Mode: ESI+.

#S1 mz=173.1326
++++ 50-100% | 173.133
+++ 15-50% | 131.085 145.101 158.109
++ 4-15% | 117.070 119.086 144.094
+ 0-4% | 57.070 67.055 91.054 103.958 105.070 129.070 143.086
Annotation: Ion formula C13H17+; adduct and structure open. Eluted at 9.0 min.

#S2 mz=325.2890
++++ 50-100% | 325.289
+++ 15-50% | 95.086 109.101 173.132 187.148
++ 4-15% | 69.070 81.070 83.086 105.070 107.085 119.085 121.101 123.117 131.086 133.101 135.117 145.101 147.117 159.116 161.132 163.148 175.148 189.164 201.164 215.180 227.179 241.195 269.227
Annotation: Ion formula C24H37+; adduct and structure open. Eluted at 9.0 min.

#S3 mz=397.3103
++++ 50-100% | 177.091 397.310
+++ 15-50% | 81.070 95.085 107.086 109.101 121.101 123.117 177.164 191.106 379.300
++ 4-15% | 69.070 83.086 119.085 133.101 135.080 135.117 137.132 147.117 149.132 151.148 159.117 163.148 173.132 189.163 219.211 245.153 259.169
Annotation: Ion formula C27H41O2+; adduct and structure open. Likely class: Prenol lipids. Eluted at 9.1 min.

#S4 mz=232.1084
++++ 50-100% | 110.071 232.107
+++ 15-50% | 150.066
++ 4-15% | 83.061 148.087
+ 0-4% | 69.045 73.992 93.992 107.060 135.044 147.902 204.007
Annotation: Ion formula C12H14N3O2+; adduct and structure open. Eluted at 9.5 min.

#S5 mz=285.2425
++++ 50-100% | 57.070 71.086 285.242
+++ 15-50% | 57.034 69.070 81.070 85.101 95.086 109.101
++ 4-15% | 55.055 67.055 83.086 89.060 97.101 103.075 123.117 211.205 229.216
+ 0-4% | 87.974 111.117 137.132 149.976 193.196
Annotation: Ion formula C17H33O3+; adduct and structure open. Likely class: Glycerolipids. Eluted at 9.7 min.

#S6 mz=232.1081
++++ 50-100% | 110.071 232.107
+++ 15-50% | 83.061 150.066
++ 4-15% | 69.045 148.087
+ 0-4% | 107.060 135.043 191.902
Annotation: Ion formula C12H14N3O2+; adduct and structure open. Eluted at 9.9 min.

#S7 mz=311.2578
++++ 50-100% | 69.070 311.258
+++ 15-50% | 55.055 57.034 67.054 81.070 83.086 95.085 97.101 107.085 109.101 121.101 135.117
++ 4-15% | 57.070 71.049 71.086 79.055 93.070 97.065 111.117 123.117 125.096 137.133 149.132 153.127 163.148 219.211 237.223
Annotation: Main product ions: 97.101 C7H13+, 95.085 C7H11+, 83.086 C6H11+, 81.070 C6H9+, 69.070 C5H9+, 67.054 C5H7+. Ion formula C19H35O3+; adduct and structure open. Likely class: Glycerolipids. Eluted at 10.1 min.

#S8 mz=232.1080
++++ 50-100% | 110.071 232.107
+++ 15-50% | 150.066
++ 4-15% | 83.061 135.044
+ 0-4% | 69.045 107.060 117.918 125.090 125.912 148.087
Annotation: Fragments: 150.066 C7H8N3O+, 135.044 C8H7O2+, 110.071 C5H8N3+, 83.061 C4H7N2+. Ion formula C12H14N3O2+; adduct and structure open. Eluted at 10.3 min.

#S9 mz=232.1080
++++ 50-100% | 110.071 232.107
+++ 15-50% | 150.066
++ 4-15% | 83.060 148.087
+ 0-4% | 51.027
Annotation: Ion formula C12H14N3O2+; adduct and structure open. Eluted at 11.0 min.

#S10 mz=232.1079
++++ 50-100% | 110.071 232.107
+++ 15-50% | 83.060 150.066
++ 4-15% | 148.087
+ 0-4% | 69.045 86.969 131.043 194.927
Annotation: Assigned ions: 150.066 C7H8N3O+, 110.071 C5H8N3+, 83.060 C4H7N2+. Ion formula C12H14N3O2+; adduct and structure open. Eluted at 11.4 min.

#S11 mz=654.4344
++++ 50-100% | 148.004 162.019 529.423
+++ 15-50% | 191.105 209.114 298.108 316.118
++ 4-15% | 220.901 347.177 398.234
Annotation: Unknown. Eluted at 11.8 min.

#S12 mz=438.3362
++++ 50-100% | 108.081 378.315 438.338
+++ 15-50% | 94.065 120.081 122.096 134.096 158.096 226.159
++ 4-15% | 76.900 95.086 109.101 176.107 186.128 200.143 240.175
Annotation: Fragments: 378.315 C27H40N+, 122.096 C8H12N+, 108.081 C7H10N+. Ion formula C29H44NO2+; adduct and structure open. Eluted at 11.8 min.

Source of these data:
Source given for the study: environmental samples
Acquired on: Q Exactive
Study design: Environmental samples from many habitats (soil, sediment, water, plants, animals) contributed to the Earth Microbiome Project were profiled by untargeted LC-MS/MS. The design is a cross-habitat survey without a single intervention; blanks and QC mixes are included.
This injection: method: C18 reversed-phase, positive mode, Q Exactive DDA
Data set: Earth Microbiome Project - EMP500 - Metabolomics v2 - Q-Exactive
